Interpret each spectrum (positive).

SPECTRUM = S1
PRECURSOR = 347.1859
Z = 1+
(267.1748,100.0) "C19H23O+"
(201.0920,43.1) "C13H13O2+"
(331.1912,34.1)
(329.1753,30.6) "C20H25O4+"
(285.1853,26.8) "C19H25O2+"
(211.1124,21.5) "C15H15O+"
(313.1805,14.4)
(268.1782,12.1)
(81.0702,10.9) "C6H9+"
(95.0857,10.4) "C7H11+"
(209.1331,10.2) "C16H17+"
(249.1646,9.6) "C19H21+"
(107.0859,8.9) "C8H11+"
(109.1016,8.0) "C8H13+"
(347.1846,7.9) "C20H27O5+ precursor"
(202.0953,7.6)
(283.1696,7.3) "C19H23O2+"
(119.0861,7.2) "C9H11+"
(330.1791,6.9)
(93.0700,6.5) "C7H9+"
(133.1018,6.5) "C10H13+"
(161.0965,6.4) "C11H13O+"
END
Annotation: Ion formula C20H27O5+; adduct and structure open. It comes off at 202 s.

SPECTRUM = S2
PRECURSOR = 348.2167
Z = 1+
(267.1749,100.0) "C19H23O+"
(331.1911,34.6) "C20H27O4+"
(285.1854,27.9) "C19H25O2+"
(211.1125,26.3)
(268.1782,23.2)
(313.1801,15.7) "C20H25O3+"
(249.1642,12.4) "C19H21+"
(81.0702,11.0) "C6H9+"
(95.0857,9.9) "C7H11+"
(107.0858,9.8) "C8H11+"
(201.0919,9.5) "C13H13O2+"
(209.1333,9.0)
(137.0465,9.0)
(332.1947,7.4)
(133.1019,7.3) "C10H13+"
(109.1016,7.2) "C8H13+"
(286.1888,7.1)
(84.0810,6.5)
(330.1794,6.2)
(126.0226,6.0)
(93.0700,6.0) "C7H9+"
(187.1125,5.9) "C13H15O+"
END
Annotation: C20H30NO4+; most likely C20H26O4 as [M+NH4]+. No structure assigned. It comes off at 202 s.
Structure candidates for C20H26O4 [M+NH4]+, most likely first: 15-Hydroxy-7-oxodehydroabietic acid, CC(C)(O)c1ccc2c(c1)C(=O)CC1C(C)(C(=O)O)CCCC21C 0.12; C=C1C(=O)C23CCC4C(C)(C(=O)O)CCCC4(C)C2=CCC1(O)C3 0.05; C=C1C(=O)C23CCC4C5(C)CCCC4(OC5=O)C2(C)CCC1(O)C3 0.04; something else 0.79

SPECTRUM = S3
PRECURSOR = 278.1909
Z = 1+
(278.1909,100.0) "C20H24N+ precursor"
(91.0544,60.5) "C7H7+"
(233.1332,49.0) "C18H17+"
(117.0702,47.1) "C9H9+"
(105.0702,45.3) "C8H9+"
(86.0966,37.5) "C5H12N+"
(149.0238,33.3)
(84.0810,30.4) "C5H10N+"
(234.1494,30.0)
(120.0813,29.0) "C8H10N+"
(81.0702,22.5) "C6H9+"
(121.1017,19.1) "C9H13+"
(67.0547,18.7) "C5H7+"
(191.0867,18.7) "C15H11+"
(93.0701,16.9) "C7H9+"
(95.0857,15.9) "C7H11+"
(107.0858,15.6) "C8H11+"
(155.0862,13.9) "C12H11+"
(69.0704,13.6) "C5H9+"
(234.1362,13.4)
(133.1019,11.7) "C10H13+"
(119.0860,11.2) "C9H11+"
END
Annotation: Ion formula C20H24N+; adduct and structure open. Likely class: Dibenzocycloheptenes. It comes off at 205 s.

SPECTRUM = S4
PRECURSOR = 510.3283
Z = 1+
(277.2168,100.0) "C18H29O2+"
(189.1130,62.5) "C9H17O4+"
(195.1389,43.8) "C12H19O2+"
(93.0701,43.3) "C7H9+"
(99.0807,42.5) "C6H11O+"
(151.1123,38.0) "C10H15O+"
(173.1178,37.9) "C9H17O3+"
(95.0857,37.4) "C7H11+"
(81.0702,37.3) "C6H9+"
(125.0966,36.9) "C8H13O+"
(97.1014,36.3) "C7H13+"
(109.1015,34.3) "C8H13+"
(107.0858,34.3) "C8H11+"
(127.0395,33.5) "C6H7O3+"
(71.0860,30.0) "C5H11+"
(295.2277,26.6)
(161.1328,26.2) "C12H17+"
(67.0547,24.2) "C5H7+"
(105.0702,23.0) "C8H9+"
(149.1329,22.9) "C11H17+"
(83.0858,22.8) "C6H11+"
(179.1436,22.7) "C12H19O+"
END
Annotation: Ion formula C24H48NO10+; adduct and structure open. It comes off at 205 s.

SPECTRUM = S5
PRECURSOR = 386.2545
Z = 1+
(81.0701,100.0) "C6H9+"
(107.0858,78.2) "C8H11+"
(95.0857,76.7) "C7H11+"
(105.0702,75.0) "C8H9+"
(93.0701,72.2) "C7H9+"
(109.1016,66.0) "C8H13+"
(133.1017,60.9) "C10H13+"
(159.1170,58.7) "C12H15+"
(67.0546,57.8) "C5H7+"
(147.1174,56.2) "C11H15+"
(119.0860,55.3) "C9H11+"
(145.1017,54.5) "C11H13+"
(131.0860,54.4) "C10H11+"
(117.0703,50.5) "C9H9+"
(121.1015,49.7) "C9H13+"
(91.0543,48.9) "C7H7+"
(79.0545,42.7) "C6H7+"
(109.0652,41.6) "C7H9O+"
(137.0967,38.5) "C9H13O+"
(121.0652,38.2) "C8H9O+"
(149.0965,37.1) "C10H13O+"
(171.1174,37.1) "C13H15+"
END
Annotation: Ion formula C20H36NO6+; adduct and structure open. It comes off at 210 s.

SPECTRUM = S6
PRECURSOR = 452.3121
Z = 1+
(452.3127,100.0) "C24H42N3O5+ precursor"
(110.0717,68.9) "C5H8N3+"
(156.0771,48.2) "C6H10N3O2+"
(406.3066,22.7) "C23H40N3O3+"
(84.0810,20.0) "C5H10N+"
(95.0857,11.5) "C7H11+"
(86.0967,11.3) "C5H12N+"
(119.0861,11.0) "C9H11+"
(95.0606,11.0) "C5H7N2+"
(81.0701,10.2) "C6H9+"
(112.0872,8.8) "C5H10N3+"
(161.1326,8.5) "C12H17+"
(107.0859,8.3) "C8H11+"
(93.0702,8.1) "C7H9+"
(159.1171,8.1) "C12H15+"
(105.0703,7.8) "C8H9+"
(109.1015,7.7) "C8H13+"
(70.0655,7.3) "C4H8N+"
(121.1016,6.8) "C9H13+"
(97.1014,6.7) "C7H13+"
(109.0653,6.3) "C7H9O+"
(157.1014,6.2) "C12H13+"
END
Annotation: C24H42N3O5+; most likely C24H41N3O5 as [M+H]+. No structure assigned. It comes off at 210 s.
Structure candidates for C24H41N3O5 [M+H]+, most likely first: O=C(O)CCCCCCCCCCCCCCCCC(=O)NC(Cc1cnc[nH]1)C(=O)O (in silico) 0.14; O=C(CCCCCCCC1OC1CCCCCCCCO)NC(Cc1cnc[nH]1)C(=O)O (in silico) 0.05; something else 0.81

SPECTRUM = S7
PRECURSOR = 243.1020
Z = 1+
(123.0445,100.0) "C7H7O2+"
(133.0654,87.5) "C9H9O+"
(107.0495,61.2) "C7H7O+ hydroxybenzyl"
(216.0482,40.5)
(182.1911,17.0)
(243.1019,13.1) "C15H15O3+ precursor"
(105.0702,10.0) "C8H9+"
(124.0479,9.2)
(134.0687,8.4)
(202.0331,6.8)
(149.0602,5.9) "C9H9O2+ from *C1COc2cc(O)ccc2C1"
(108.0527,4.8)
(86.0966,4.2)
(123.1172,3.6)
(183.1945,3.4)
(217.0521,3.0)
(137.0604,2.8) "C8H9O2+"
END
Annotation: Neutral formula C15H14O3 ([M+H]+); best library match Equol, SMILES Oc1ccc(C2COc3cc(O)ccc3C2)cc1. Class: Phenylpropanoids and polyketides / Isoflavonoids. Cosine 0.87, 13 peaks. It comes off at 217 s.

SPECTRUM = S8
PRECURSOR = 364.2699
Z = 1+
(293.2115,100.0) "C18H29O3+"
(275.2010,57.3) "C18H27O2+"
(311.2222,27.7) "C18H31O4+"
(294.2149,22.7)
(81.0701,13.3) "C6H9+"
(276.2044,13.2)
(95.0857,11.6) "C7H11+"
(121.1016,9.5) "C9H13+"
(257.1903,9.3)
(109.1016,9.2) "C8H13+"
(133.1017,8.6) "C10H13+"
(167.1070,8.3) "C10H15O2+"
(153.0914,8.3) "C9H13O2+"
(147.1174,6.8) "C11H15+"
(265.2165,6.8) "C17H29O2+"
(312.2254,6.8)
(93.0701,6.8) "C7H9+"
(67.0546,6.6) "C5H7+"
(145.1016,6.4) "C11H13+"
(107.0858,6.3) "C8H11+"
(159.1171,5.6) "C12H15+"
(135.1174,5.4) "C10H15+"
END
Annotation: C18H38NO6+; most likely C18H34O6 as [M+NH4]+. No structure assigned. Likely class: Fatty Acyls. It comes off at 218 s.
Structure candidates for C18H34O6 [M+NH4]+, most likely first: Phloionic acid, O=C(O)CCCCCCCC(O)C(O)CCCCCCCC(=O)O 0.46; something else 0.54

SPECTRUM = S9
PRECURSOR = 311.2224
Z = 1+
(293.2116,100.0) "C18H29O3+"
(275.2010,79.6) "C18H27O2+"
(81.0702,70.4) "C6H9+"
(95.0857,61.6) "C7H11+"
(121.1016,46.7) "C9H13+"
(109.1016,43.9) "C8H13+"
(163.0756,43.0) "C10H11O2+"
(67.0546,42.4) "C5H7+"
(93.0701,35.3) "C7H9+"
(133.1018,32.3) "C10H13+"
(275.1649,32.1)
(149.0602,31.9) "C9H9O2+"
(248.9008,30.9)
(294.2153,29.2)
(69.0703,27.9) "C5H9+"
(107.0858,27.6) "C8H11+"
(123.0445,27.6) "C7H7O2+"
(119.0861,25.5) "C9H11+"
(147.1174,25.0) "C11H15+"
(145.1017,23.7) "C11H13+"
(276.2048,23.3)
(153.0914,23.1) "C9H13O2+"
END
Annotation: Ion formula C18H31O4+; adduct and structure open. Likely class: Fatty Acyls. It comes off at 218 s.

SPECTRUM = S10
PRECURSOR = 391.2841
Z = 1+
(355.2637,100.0) "C24H35O2+"
(149.0238,38.3) "C8H5O3+"
(95.0857,33.7) "C7H11+"
(81.0702,32.7) "C6H9+"
(356.2672,30.5)
(109.1015,25.7) "C8H13+"
(107.0858,24.9) "C8H11+"
(159.1172,24.6) "C12H15+"
(133.1017,22.2) "C10H13+"
(93.0701,21.8) "C7H9+"
(121.1017,21.1) "C9H13+"
(119.0860,20.8) "C9H11+"
(147.1174,19.9) "C11H15+"
(84.0811,18.6)
(105.0702,18.1) "C8H9+"
(135.1174,17.8) "C10H15+"
(145.1017,16.2) "C11H13+"
(67.0547,16.2) "C5H7+"
(213.1645,14.8) "C16H21+"
(161.1327,14.7) "C12H17+"
(131.0862,14.2) "C10H11+"
(69.0703,13.9) "C5H9+"
END
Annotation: Formula only (level 4): ion C24H39O4+; adduct uncertain. It comes off at 220 s.

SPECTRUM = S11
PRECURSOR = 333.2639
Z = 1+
(279.2323,100.0) "C18H31O2+"
(95.0857,99.1) "C7H11+"
(81.0701,94.1) "C6H9+"
(109.1015,64.0) "C8H13+"
(67.0547,51.4) "C5H7+"
(261.2217,36.6) "C18H29O+"
(123.1172,35.0) "C9H15+"
(121.1016,32.9) "C9H13+"
(135.1174,27.7) "C10H15+"
(69.0703,24.8) "C5H9+"
(280.2356,23.4)
(107.0858,22.9) "C8H11+"
(93.0701,22.2) "C7H9+"
(147.1174,18.3) "C11H15+"
(137.1331,16.9) "C10H17+"
(83.0857,16.9) "C6H11+"
(97.1014,15.9) "C7H13+"
(161.1327,15.8) "C12H17+"
(243.2111,14.9) "C18H27+"
(133.1017,14.1) "C10H13+"
(119.0860,13.7) "C9H11+"
(79.0545,13.4) "C6H7+"
END
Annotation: C18H37O5+; most likely C18H36O5 as [M+H]+. No structure assigned. Likely class: Fatty Acyls. It comes off at 221 s.
Structure candidates for C18H36O5 [M+H]+, most likely first: CCCCCC(O)C(O)CC(O)CCCCCCCCC(=O)O (in silico) 0.05; 9,10,13-trihydroxystearic acid, CCCCCC(O)CCC(O)C(O)CCCCCCCC(=O)O 0.04; 9,12,13-trihydroxyoctadecanoic acid, CCCCCC(O)C(O)CCC(O)CCCCCCCC(=O)O (in silico) 0.03; something else 0.88

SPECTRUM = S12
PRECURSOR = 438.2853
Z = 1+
(85.0286,100.0) "C4H5O2+"
(438.2856,63.1) "C24H40NO6+ precursor"
(123.0445,52.7) "C7H7O2+"
(277.1803,36.2) "C17H25O3+"
(60.0813,20.7) "C3H10N+"
(163.0756,8.9) "C10H11O2+"
(278.1836,8.1)
(379.2122,7.3) "C21H31O6+"
(144.1025,5.8) "C7H14NO2+"
(177.0552,5.8) "C10H9O3+"
(249.1852,4.6) "C16H25O2+"
(124.0479,4.6)
(86.0320,4.0)
(81.0702,3.8)
(149.0602,3.2)
(86.0966,3.2)
(380.2161,2.9)
(95.0858,2.6)
(145.0290,2.5)
(84.0811,2.5)
(107.0857,2.4)
(369.2424,2.3)
END
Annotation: [M+H]+ of CAR 17:4;O2, C24H39NO6 (rule-based lipid annotation). Only the carbons, unsaturation and extra oxygens of the chain are known. It comes off at 221 s.

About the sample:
Source: Mus musculus
Acquired on: Q-Exactive
Sample: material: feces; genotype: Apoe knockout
Title: ApoEKO IHC mousegut
